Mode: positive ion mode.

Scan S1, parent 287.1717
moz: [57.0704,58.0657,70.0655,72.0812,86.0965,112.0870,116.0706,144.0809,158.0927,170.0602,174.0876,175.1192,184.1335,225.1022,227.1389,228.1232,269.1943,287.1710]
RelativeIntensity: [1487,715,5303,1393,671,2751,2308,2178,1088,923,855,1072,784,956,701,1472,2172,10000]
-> C12H23N4O4+; most likely C12H22N4O4 as [M+H]+. No structure assigned. Class: Carboxylic acids and derivatives. RT 2.3 min.

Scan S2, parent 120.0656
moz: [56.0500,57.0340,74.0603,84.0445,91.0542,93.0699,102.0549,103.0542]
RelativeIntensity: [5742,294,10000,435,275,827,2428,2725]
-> Composition C4H10NO3+; not identified further. Class: Carboxylic acids and derivatives. May be an in-source fragment. RT 2.4 min.

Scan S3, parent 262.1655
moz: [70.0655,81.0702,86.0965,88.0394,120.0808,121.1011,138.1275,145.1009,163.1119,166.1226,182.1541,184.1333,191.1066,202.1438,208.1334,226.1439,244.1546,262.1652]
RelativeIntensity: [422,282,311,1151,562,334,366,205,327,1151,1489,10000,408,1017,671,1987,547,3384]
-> Composition C12H24NO5+; not identified further. RT 2.2 min.

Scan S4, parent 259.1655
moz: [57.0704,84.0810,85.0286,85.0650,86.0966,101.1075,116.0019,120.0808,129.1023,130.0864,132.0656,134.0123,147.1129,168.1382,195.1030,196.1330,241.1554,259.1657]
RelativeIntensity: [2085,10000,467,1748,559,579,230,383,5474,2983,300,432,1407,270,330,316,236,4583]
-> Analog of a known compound (CCCC=CC(=O)NC(CCCCN)C(=O)O); mass difference +15.9949, +O. Formula C12H22N2O4, [M+H]+. Most simply an extra oxygen (hydroxylated or oxidized form), position undetermined. The scaffold is a hypothesis. RT 2.1 min.

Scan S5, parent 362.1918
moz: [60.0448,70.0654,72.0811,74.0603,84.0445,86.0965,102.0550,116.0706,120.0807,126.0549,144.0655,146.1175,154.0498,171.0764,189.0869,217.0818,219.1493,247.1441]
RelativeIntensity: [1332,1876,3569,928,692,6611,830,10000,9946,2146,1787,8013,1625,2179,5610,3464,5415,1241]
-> C15H28N3O7+; most likely C15H27N3O7 as [M+H]+. No structure assigned. RT 2.4 min.

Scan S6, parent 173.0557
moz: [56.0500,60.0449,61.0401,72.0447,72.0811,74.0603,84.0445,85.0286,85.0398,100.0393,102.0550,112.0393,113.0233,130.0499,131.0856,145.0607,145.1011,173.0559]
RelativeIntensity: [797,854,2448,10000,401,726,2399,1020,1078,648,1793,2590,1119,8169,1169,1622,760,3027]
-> Composition C6H9N2O4+; not identified further. RT 2.4 min.

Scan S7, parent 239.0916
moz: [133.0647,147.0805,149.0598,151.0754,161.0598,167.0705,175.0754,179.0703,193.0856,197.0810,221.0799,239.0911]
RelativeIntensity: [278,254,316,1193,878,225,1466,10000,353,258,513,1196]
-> Peaks explained: 179.0703 C10H11O3+, 175.0754 C11H11O2+. C12H15O5+; most likely C12H14O5 as [M+H]+. No structure assigned. RT 2.2 min.

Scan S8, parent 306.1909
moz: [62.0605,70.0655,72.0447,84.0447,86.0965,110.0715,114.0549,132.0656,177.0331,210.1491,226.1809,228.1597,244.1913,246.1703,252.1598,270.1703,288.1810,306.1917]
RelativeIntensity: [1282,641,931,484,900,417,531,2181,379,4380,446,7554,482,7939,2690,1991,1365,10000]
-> Main product ions: 246.1703 C12H24NO4+, 228.1597 C12H22NO3+. C14H28NO6+; most likely C14H27NO6 as [M+H]+. No structure assigned. RT 2.3 min.

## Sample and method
Source given for the study: environmental samples
Mass spectrometer: Q Exactive
Sample: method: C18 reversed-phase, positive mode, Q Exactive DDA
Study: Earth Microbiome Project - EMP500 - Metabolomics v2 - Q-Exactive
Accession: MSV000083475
